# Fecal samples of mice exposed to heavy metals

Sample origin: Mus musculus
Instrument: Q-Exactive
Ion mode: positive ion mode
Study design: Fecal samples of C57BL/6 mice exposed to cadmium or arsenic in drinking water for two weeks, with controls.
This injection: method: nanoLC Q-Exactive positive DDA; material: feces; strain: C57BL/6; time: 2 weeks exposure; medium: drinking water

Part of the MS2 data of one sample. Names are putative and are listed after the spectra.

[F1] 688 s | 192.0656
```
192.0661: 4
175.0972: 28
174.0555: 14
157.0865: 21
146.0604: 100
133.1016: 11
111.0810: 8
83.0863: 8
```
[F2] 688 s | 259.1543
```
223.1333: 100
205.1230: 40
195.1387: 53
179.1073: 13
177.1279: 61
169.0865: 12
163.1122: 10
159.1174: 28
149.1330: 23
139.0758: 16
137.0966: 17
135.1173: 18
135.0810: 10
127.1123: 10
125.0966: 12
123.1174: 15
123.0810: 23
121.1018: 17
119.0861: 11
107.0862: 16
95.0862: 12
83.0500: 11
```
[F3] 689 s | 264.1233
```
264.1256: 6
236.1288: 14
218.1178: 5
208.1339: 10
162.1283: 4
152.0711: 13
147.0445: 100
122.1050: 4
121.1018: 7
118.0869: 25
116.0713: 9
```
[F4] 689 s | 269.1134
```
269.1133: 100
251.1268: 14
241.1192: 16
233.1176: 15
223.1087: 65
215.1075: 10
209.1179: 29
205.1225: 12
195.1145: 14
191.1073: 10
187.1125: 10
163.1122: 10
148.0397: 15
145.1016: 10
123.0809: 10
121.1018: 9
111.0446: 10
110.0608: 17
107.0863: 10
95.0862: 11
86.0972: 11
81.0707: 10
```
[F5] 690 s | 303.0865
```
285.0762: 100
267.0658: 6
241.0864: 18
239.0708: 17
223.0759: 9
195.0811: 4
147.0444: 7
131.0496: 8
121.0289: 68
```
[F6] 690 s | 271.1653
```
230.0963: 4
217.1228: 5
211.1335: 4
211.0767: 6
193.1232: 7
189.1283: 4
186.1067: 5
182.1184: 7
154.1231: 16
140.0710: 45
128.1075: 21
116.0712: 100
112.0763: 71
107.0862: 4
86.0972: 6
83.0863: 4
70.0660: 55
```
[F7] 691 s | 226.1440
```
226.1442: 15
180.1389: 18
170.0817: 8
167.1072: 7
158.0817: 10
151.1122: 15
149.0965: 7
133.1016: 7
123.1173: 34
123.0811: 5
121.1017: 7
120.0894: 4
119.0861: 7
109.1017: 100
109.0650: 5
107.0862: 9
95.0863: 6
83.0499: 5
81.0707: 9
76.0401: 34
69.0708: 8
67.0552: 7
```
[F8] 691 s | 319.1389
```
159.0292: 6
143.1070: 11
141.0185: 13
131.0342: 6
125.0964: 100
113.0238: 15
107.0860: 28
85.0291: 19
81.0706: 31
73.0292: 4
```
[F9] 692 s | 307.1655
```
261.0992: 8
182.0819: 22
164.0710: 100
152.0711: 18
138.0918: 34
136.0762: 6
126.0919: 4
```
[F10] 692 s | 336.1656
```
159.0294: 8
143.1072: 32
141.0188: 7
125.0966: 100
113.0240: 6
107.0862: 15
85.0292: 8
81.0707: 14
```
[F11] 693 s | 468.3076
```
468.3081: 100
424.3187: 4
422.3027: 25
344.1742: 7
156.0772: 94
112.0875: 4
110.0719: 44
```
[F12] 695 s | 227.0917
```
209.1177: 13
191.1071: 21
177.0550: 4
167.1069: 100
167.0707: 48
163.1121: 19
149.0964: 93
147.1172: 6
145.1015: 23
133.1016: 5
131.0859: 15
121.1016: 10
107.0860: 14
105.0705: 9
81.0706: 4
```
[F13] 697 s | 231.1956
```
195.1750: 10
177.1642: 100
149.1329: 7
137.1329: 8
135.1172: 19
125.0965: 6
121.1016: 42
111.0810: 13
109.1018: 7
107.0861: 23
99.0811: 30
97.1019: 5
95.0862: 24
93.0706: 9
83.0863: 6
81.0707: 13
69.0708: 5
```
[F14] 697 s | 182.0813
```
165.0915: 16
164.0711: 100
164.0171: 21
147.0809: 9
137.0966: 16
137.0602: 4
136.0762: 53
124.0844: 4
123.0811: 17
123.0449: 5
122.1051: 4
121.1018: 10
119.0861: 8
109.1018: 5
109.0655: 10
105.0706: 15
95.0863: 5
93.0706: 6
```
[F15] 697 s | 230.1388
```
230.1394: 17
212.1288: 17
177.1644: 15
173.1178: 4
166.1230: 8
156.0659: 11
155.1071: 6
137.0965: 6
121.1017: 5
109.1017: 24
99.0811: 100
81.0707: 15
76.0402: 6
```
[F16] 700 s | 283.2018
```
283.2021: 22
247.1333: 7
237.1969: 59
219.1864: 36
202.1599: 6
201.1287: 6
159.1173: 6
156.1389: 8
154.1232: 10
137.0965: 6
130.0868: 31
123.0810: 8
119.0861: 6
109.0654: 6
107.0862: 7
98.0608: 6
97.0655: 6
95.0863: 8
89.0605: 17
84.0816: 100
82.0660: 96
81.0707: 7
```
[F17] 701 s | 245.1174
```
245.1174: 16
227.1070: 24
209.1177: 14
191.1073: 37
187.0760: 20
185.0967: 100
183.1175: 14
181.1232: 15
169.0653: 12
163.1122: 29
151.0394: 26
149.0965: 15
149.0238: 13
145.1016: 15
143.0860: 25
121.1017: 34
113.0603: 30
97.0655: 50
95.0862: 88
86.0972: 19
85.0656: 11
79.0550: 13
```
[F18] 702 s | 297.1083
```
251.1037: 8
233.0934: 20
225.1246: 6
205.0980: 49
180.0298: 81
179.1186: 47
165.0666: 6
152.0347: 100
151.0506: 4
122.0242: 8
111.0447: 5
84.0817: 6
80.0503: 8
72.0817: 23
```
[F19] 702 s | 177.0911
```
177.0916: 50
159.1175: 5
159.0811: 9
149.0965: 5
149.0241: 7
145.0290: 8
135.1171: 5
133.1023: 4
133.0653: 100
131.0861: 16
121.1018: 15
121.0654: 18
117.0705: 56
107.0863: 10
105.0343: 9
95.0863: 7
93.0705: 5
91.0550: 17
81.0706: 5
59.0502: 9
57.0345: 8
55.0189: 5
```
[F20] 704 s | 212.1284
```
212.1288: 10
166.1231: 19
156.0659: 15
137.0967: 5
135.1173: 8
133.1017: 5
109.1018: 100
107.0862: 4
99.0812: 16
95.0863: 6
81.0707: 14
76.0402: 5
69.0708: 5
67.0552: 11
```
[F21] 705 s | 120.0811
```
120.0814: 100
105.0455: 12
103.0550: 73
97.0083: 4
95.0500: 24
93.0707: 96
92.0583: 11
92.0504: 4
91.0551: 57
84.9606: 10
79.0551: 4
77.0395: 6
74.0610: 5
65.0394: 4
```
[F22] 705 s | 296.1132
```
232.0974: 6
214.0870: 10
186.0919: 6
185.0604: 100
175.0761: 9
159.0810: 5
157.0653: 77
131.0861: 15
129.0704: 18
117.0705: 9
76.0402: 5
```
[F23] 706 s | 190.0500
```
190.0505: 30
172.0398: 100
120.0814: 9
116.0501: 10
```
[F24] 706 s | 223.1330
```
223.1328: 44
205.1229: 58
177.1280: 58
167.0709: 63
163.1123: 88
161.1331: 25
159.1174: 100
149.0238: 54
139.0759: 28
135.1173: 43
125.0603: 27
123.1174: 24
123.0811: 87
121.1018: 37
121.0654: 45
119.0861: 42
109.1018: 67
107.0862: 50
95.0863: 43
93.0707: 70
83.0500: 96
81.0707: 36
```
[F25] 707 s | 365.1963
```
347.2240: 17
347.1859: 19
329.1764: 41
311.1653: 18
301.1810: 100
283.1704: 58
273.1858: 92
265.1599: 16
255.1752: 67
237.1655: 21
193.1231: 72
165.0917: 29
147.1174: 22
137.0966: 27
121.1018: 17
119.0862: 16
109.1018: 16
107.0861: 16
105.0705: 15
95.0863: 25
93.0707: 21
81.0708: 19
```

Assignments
F1 (192.0656): Likely formula C10H9NO3 ([M+H]+, ion C10H10NO3+).
Annotated peaks: m/z 146.0604 C9H8NO+ (CH2O2 lost); m/z 174.0555 C10H8NO2+ (H2O lost); m/z 192.0661 C10H10NO3+ (precursor)
Possible structures for C10H9NO3 [M+H]+ (probability): (2-oxo-2,3-dihydro-1H-indol-3-yl)acetic acid, O=C(O)CC1C(O)=Nc2ccccc21, p=0.13; none of these, p=0.87
F2 (259.1543): Likely formula C13H22O5 ([M+H]+, ion C13H23O5+). (p = 0.97).
Annotated peaks: m/z 83.0500 C5H7O+; m/z 95.0862 C7H11+; m/z 107.0862 C8H11+; m/z 119.0861 C9H11+; m/z 121.1018 C9H13+; m/z 123.0810 C8H11O+; m/z 123.1174 C9H15+; m/z 125.0966 C8H13O+; m/z 127.1123 C8H15O+; m/z 135.0810 C9H11O+; m/z 135.1173 C10H15+; m/z 137.0966 C9H13O+; m/z 139.0758 C8H11O2+; m/z 149.1330 C11H17+; m/z 159.1174 C12H15+; m/z 163.1122 C11H15O+ (C2H8O4 lost); m/z 169.0865 C9H13O3+ (C4H10O2 lost); m/z 177.1279 C12H17O+ (CH6O4 lost); m/z 179.1073 C11H15O2+ (C2H8O3 lost); m/z 195.1387 C12H19O2+ (CH2O2 + H2O lost); m/z 205.1230 C13H17O2+ (3 H2O lost); m/z 223.1333 C13H19O3+ (2 H2O lost)
F3 (264.1233): Likely formula C14H17NO4 ([M+H]+, ion C14H18NO4+). (p = 0.76).
Annotated peaks: m/z 116.0713 C5H10NO2+; m/z 118.0869 C5H12NO2+; m/z 121.1018 C9H13+; m/z 147.0445 C9H7O2+; m/z 152.0711 C8H10NO2+; m/z 162.1283 C11H16N+; m/z 208.1339 C12H18NO2+ (C2O2 lost); m/z 218.1178 C13H16NO2+ (CH2O2 lost); m/z 236.1288 C13H18NO3+ (CO lost); m/z 264.1256 C14H18NO4+ (precursor)
F4 (269.1134): Tentative composition C12H17N2O5+.
Annotated peaks: m/z 81.0707 C6H9+; m/z 86.0972 C5H12N+; m/z 95.0862 C7H11+; m/z 107.0863 C8H11+; m/z 110.0608 C6H8NO+; m/z 111.0446 C6H7O2+; m/z 121.1018 C9H13+; m/z 123.0809 C8H11O+; m/z 145.1016 C11H13+; m/z 148.0397 C8H6NO2+; m/z 163.1122 C11H15O+; m/z 195.1145 C10H15N2O2+ (C2H2O3 lost); m/z 223.1087 C11H15N2O3+ (CH2O2 lost); m/z 241.1192 C11H17N2O4+ (CO lost); m/z 269.1133 C12H17N2O5+ (precursor)
F5 (303.0865): Likely formula C16H14O6 ([M+H]+, ion C16H15O6+).
Annotated peaks: m/z 121.0289 C7H5O2+; m/z 131.0496 C9H7O+; m/z 147.0444 C9H7O2+; m/z 195.0811 C14H11O+; m/z 223.0759 C15H11O2+ (CH4O4 lost); m/z 239.0708 C15H11O3+ (CH2O2 + H2O lost); m/z 241.0864 C15H13O3+ (CH2O3 lost); m/z 267.0658 C16H11O4+ (2 H2O lost); m/z 285.0762 C16H13O5+ (H2O lost)
F6 (271.1653): Likely formula C13H22N2O4 ([M+H]+, ion C13H23N2O4+). (p = 0.95).
Annotated peaks: m/z 70.0660 C4H8N+; m/z 83.0863 C6H11+; m/z 86.0972 C5H12N+; m/z 107.0862 C8H11+; m/z 112.0763 C6H10NO+; m/z 116.0712 C5H10NO2+; m/z 128.1075 C7H14NO+; m/z 140.0710 C7H10NO2+; m/z 154.1231 C9H16NO+; m/z 182.1184 C10H16NO2+ (C3H7NO2 lost); m/z 193.1232 C12H17O2+ (CH6N2O2 lost); m/z 211.1335 C12H19O3+ (CH4N2O lost)
F7 (226.1440): Composition C12H20NO3+; not identified further. Class: Carboxylic acids and derivatives.
Annotated peaks: m/z 67.0552 C5H7+; m/z 69.0708 C5H9+; m/z 76.0401 C2H6NO2+; m/z 81.0707 C6H9+; m/z 83.0499 C5H7O+; m/z 95.0863 C7H11+; m/z 107.0862 C8H11+; m/z 109.0650 C7H9O+; m/z 109.1017 C8H13+; m/z 119.0861 C9H11+; m/z 121.1017 C9H13+; m/z 123.0811 C8H11O+; m/z 123.1173 C9H15+; m/z 133.1016 C10H13+ (C2H7NO3 lost); m/z 149.0965 C10H13O+ (C2H7NO2 lost); m/z 151.1122 C10H15O+ (C2H5NO2 lost); m/z 158.0817 C7H12NO3+ (C5H8 lost); m/z 167.1072 C10H15O2+ (C2H5NO lost); m/z 170.0817 C8H12NO3+ (C4H8 lost); m/z 180.1389 C11H18NO+ (CH2O2 lost); m/z 226.1442 C12H20NO3+ (precursor)
F8 (319.1389): Composition C14H23O8+; not identified further.
Annotated peaks: m/z 73.0292 C3H5O2+; m/z 81.0706 C6H9+; m/z 85.0291 C4H5O2+; m/z 107.0860 C8H11+; m/z 113.0238 C5H5O3+; m/z 125.0964 C8H13O+; m/z 131.0342 C5H7O4+; m/z 141.0185 C6H5O4+; m/z 143.1070 C8H15O2+; m/z 159.0292 C6H7O5+
F9 (307.1655): Composition C16H23N2O4+; not identified further. (p = 0.99).
Annotated peaks: m/z 126.0919 C7H12NO+; m/z 136.0762 C8H10NO+; m/z 138.0918 C8H12NO+; m/z 152.0711 C8H10NO2+; m/z 164.0710 C9H10NO2+; m/z 182.0819 C9H12NO3+
F10 (336.1656): Likely formula C14H22O8 ([M+NH4]+, ion C14H26NO8+). (p = 0.95).
Annotated peaks: m/z 81.0707 C6H9+; m/z 85.0292 C4H5O2+; m/z 107.0862 C8H11+; m/z 113.0240 C5H5O3+; m/z 125.0966 C8H13O+; m/z 141.0188 C6H5O4+; m/z 143.1072 C8H15O2+; m/z 159.0294 C6H7O5+
F11 (468.3076): Level 3: related to *NC(Cc1cnc[nH]1)C(=O)O with * = one 13:1 alkyl chain, with +C5H8O4 (+132.0423 Da). So [M+H]+ of C24H41N3O6. The formula is firmer than the structure.
Annotated peaks: m/z 110.0719 C5H8N3+; m/z 112.0875 C5H10N3+; m/z 156.0772 C6H10N3O2+; m/z 422.3027 C23H40N3O4+ (CH2O2 lost); m/z 424.3187 C23H42N3O4+ (CO2 lost); m/z 468.3081 C24H42N3O6+ (precursor)
F12 (227.0917): Likely formula C11H14O5 ([M+H]+, ion C11H15O5+).
Annotated peaks: m/z 81.0706 C6H9+; m/z 105.0705 C8H9+; m/z 107.0860 C8H11+; m/z 121.1016 C9H13+; m/z 131.0859 C10H11+ (CH4O5 lost); m/z 149.0964 C10H13O+ (CH2O4 lost); m/z 167.0707 C9H11O3+ (C2H4O2 lost); m/z 177.0550 C10H9O3+ (CH6O2 lost)
F13 (231.1956): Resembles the [M+H]+ spectrum of 12-Hydroxy lauric acid (O=C(O)CCCCCCCCCCCO, m/z 217.1798); the precursor differs by +CH2. Ion C13H27O3+, neutral C13H26O3. Reads as one more CH2 (methylated form or homolog). The link is tentative.
Annotated peaks: m/z 69.0708 C5H9+; m/z 81.0707 C6H9+; m/z 83.0863 C6H11+; m/z 93.0706 C7H9+; m/z 95.0862 C7H11+; m/z 97.1019 C7H13+; m/z 99.0811 C6H11O+; m/z 107.0861 C8H11+; m/z 109.1018 C8H13+; m/z 111.0810 C7H11O+; m/z 121.1016 C9H13+; m/z 125.0965 C8H13O+; m/z 135.1172 C10H15+ (C3H12O3 lost); m/z 137.1329 C10H17+ (C3H10O3 lost); m/z 149.1329 C11H17+ (C2H10O3 lost); m/z 177.1642 C13H21+ (3 H2O lost); m/z 195.1750 C13H23O+ (2 H2O lost)
F14 (182.0813): Likely formula C9H11NO3 ([M+H]+, ion C9H12NO3+). (p = 0.88).
Annotated peaks: m/z 93.0706 C7H9+ (C2H3NO3 lost); m/z 95.0863 C7H11+ (C2HNO3 lost); m/z 105.0706 C8H9+ (CH3NO3 lost); m/z 109.0655 C7H9O+ (C2H3NO2 lost); m/z 123.0449 C7H7O2+ (C2H5NO lost); m/z 123.0811 C8H11O+ (CHNO2 lost); m/z 136.0762 C8H10NO+ (CH2O2 lost); m/z 137.0602 C8H9O2+ (CH3NO lost); m/z 164.0711 C9H10NO2+ (H2O lost)
F15 (230.1388): Composition C11H20NO4+; not identified further. (p = 1.00).
Annotated peaks: m/z 76.0402 C2H6NO2+; m/z 81.0707 C6H9+; m/z 99.0811 C6H11O+; m/z 109.1017 C8H13+; m/z 121.1017 C9H13+; m/z 137.0965 C9H13O+ (C2H7NO3 lost); m/z 155.1071 C9H15O2+ (C2H5NO2 lost); m/z 156.0659 C7H10NO3+ (C4H10O lost); m/z 166.1230 C10H16NO+ (CH2O2 + H2O lost); m/z 173.1178 C9H17O3+ (C2H3NO lost); m/z 212.1288 C11H18NO3+ (H2O lost); m/z 230.1394 C11H20NO4+ (precursor)
F16 (283.2018): Level 4: C15H26N2O3 | [M+H]+.
Annotated peaks: m/z 81.0707 C6H9+; m/z 82.0660 C5H8N+; m/z 84.0816 C5H10N+; m/z 95.0863 C7H11+; m/z 97.0655 C6H9O+; m/z 98.0608 C5H8NO+; m/z 107.0862 C8H11+; m/z 109.0654 C7H9O+; m/z 119.0861 C9H11+; m/z 123.0810 C8H11O+; m/z 130.0868 C6H12NO2+; m/z 137.0965 C9H13O+; m/z 154.1232 C9H16NO+; m/z 156.1389 C9H18NO+; m/z 159.1173 C12H15+; m/z 201.1287 C14H17O+ (CH10N2O2 lost); m/z 202.1599 C14H20N+ (CH7NO3 lost); m/z 219.1864 C14H23N2+ (CH2O2 + H2O lost); m/z 237.1969 C14H25N2O+ (CH2O2 lost); m/z 283.2021 C15H27N2O3+ (precursor)
F17 (245.1174): Level 4: C15H17O3+.
Annotated peaks: m/z 79.0550 C6H7+; m/z 85.0656 C5H9O+; m/z 95.0862 C7H11+; m/z 97.0655 C6H9O+; m/z 113.0603 C6H9O2+; m/z 121.1017 C9H13+; m/z 143.0860 C11H11+; m/z 145.1016 C11H13+; m/z 149.0238 C8H5O3+ (C7H12 lost); m/z 149.0965 C10H13O+ (C5H4O2 lost); m/z 151.0394 C8H7O3+ (C7H10 lost); m/z 163.1122 C11H15O+ (C4H2O2 lost); m/z 169.0653 C12H9O+ (C3H8O2 lost); m/z 183.1175 C14H15+ (CH2O3 lost); m/z 185.0967 C13H13O+ (C2H4O2 lost); m/z 187.0760 C12H11O2+ (C3H6O lost); m/z 191.1073 C12H15O2+ (C3H2O lost); m/z 227.1070 C15H15O2+ (H2O lost); m/z 245.1174 C15H17O3+ (precursor)
F18 (297.1083): Likely formula C13H16N2O6 ([M+H]+, ion C13H17N2O6+). Class: Carboxylic acids and derivatives. (p = 0.98).
Annotated peaks: m/z 72.0817 C4H10N+; m/z 80.0503 C5H6N+; m/z 84.0817 C5H10N+; m/z 111.0447 C6H7O2+; m/z 122.0242 C6H4NO2+; m/z 151.0506 C7H7N2O2+; m/z 152.0347 C7H6NO3+; m/z 165.0666 C8H9N2O2+; m/z 179.1186 C10H15N2O+; m/z 180.0298 C8H6NO4+; m/z 205.0980 C11H13N2O2+ (C2H4O4 lost); m/z 225.1246 C11H17N2O3+ (C2O3 lost); m/z 233.0934 C12H13N2O3+ (CH2O2 + H2O lost); m/z 251.1037 C12H15N2O4+ (CH2O2 lost)
F19 (177.0911): Composition C11H13O2+; not identified further. (p = 0.95).
Annotated peaks: m/z 55.0189 C3H3O+; m/z 57.0345 C3H5O+; m/z 59.0502 C3H7O+; m/z 81.0706 C6H9+ (C5H4O2 lost); m/z 91.0550 C7H7+ (C4H6O2 lost); m/z 93.0705 C7H9+ (C4H4O2 lost); m/z 95.0863 C7H11+ (C4H2O2 lost); m/z 105.0343 C7H5O+ (C4H8O lost); m/z 107.0863 C8H11+ (C3H2O2 lost); m/z 117.0705 C9H9+ (C2H4O2 lost); m/z 121.0654 C8H9O+ (C3H4O lost); m/z 121.1018 C9H13+ (C2O2 lost); m/z 131.0861 C10H11+ (CH2O2 lost); m/z 133.0653 C9H9O+ (C2H4O lost); m/z 133.1023 C10H13+ (CO2 lost); m/z 149.0965 C10H13O+ (CO lost); m/z 159.0811 C11H11O+ (H2O lost); m/z 177.0916 C11H13O2+ (precursor)
F20 (212.1284): Level 3: related to FA 9:2, with +C2H3NO (+57.0215 Da). Formula C11H17NO3, [M+H]+. Treat the relationship as a lead only.
Annotated peaks: m/z 67.0552 C5H7+; m/z 69.0708 C5H9+; m/z 81.0707 C6H9+; m/z 95.0863 C7H11+; m/z 99.0812 C6H11O+; m/z 107.0862 C8H11+; m/z 109.1018 C8H13+; m/z 137.0967 C9H13O+ (C2H5NO2 lost); m/z 156.0659 C7H10NO3+ (C4H8 lost); m/z 166.1231 C10H16NO+ (CH2O2 lost); m/z 212.1288 C11H18NO3+ (precursor)
F21 (120.0811): Composition C8H10N+; not identified further. Possibly formed in the source. (p = 1.00).
Annotated peaks: m/z 65.0394 C5H5+ (C3H5N lost); m/z 77.0395 C6H5+ (C2H5N lost); m/z 79.0551 C6H7+ (C2H3N lost); m/z 91.0551 C7H7+ (CH3N lost); m/z 92.0504 C6H6N+ (C2H4 lost); m/z 93.0707 C7H9+ (HCN lost); m/z 103.0550 C8H7+ (NH3 lost); m/z 120.0814 C8H10N+ (precursor)
F22 (296.1132): Composition C14H18NO6+; not identified further. Class: Carboxylic acids and derivatives. (p = 0.93).
Annotated peaks: m/z 76.0402 C2H6NO2+; m/z 117.0705 C9H9+; m/z 129.0704 C10H9+; m/z 131.0861 C10H11+; m/z 157.0653 C11H9O+; m/z 159.0810 C11H11O+; m/z 175.0761 C11H11O2+; m/z 185.0604 C12H9O2+; m/z 186.0919 C12H12NO+; m/z 214.0870 C13H12NO2+ (CH6O4 lost); m/z 232.0974 C13H14NO3+ (CH2O2 + H2O lost)
F23 (190.0500): Composition C10H8NO3+; not identified further. (p = 0.98).
Annotated peaks: m/z 116.0501 C8H6N+ (C2H2O3 lost); m/z 172.0398 C10H6NO2+ (H2O lost); m/z 190.0505 C10H8NO3+ (precursor)
F24 (223.1330): Composition C13H19O3+; not identified further. (p = 0.99).
Annotated peaks: m/z 81.0707 C6H9+; m/z 83.0500 C5H7O+; m/z 93.0707 C7H9+; m/z 95.0863 C7H11+; m/z 107.0862 C8H11+; m/z 109.1018 C8H13+; m/z 119.0861 C9H11+; m/z 121.0654 C8H9O+; m/z 121.1018 C9H13+; m/z 123.0811 C8H11O+; m/z 123.1174 C9H15+; m/z 125.0603 C7H9O2+ (C6H10O lost); m/z 135.1173 C10H15+ (C3H4O3 lost); m/z 139.0759 C8H11O2+ (C5H8O lost); m/z 159.1174 C12H15+ (CH2O2 + H2O lost); m/z 161.1331 C12H17+ (CH2O3 lost); m/z 163.1123 C11H15O+ (C2H4O2 lost); m/z 167.0709 C9H11O3+ (C4H8 lost); m/z 177.1280 C12H17O+ (CH2O2 lost); m/z 205.1229 C13H17O2+ (H2O lost); m/z 223.1328 C13H19O3+ (precursor)
F25 (365.1963): Likely formula C20H28O6 ([M+H]+, ion C20H29O6+). (p = 0.75).
Annotated peaks: m/z 81.0708 C6H9+; m/z 93.0707 C7H9+; m/z 95.0863 C7H11+; m/z 105.0705 C8H9+; m/z 107.0861 C8H11+; m/z 109.1018 C8H13+; m/z 119.0862 C9H11+; m/z 121.1018 C9H13+; m/z 137.0966 C9H13O+; m/z 147.1174 C11H15+; m/z 165.0917 C10H13O2+; m/z 193.1231 C12H17O2+; m/z 237.1655 C18H21+; m/z 255.1752 C18H23O+; m/z 265.1599 C19H21O+; m/z 273.1858 C18H25O2+ (C2H4O4 lost); m/z 283.1704 C19H23O2+ (CH6O4 lost); m/z 301.1810 C19H25O3+ (CH2O2 + H2O lost); m/z 311.1653 C20H23O3+ (3 H2O lost); m/z 329.1764 C20H25O4+ (2 H2O lost); m/z 347.1859 C20H27O5+ (H2O lost)
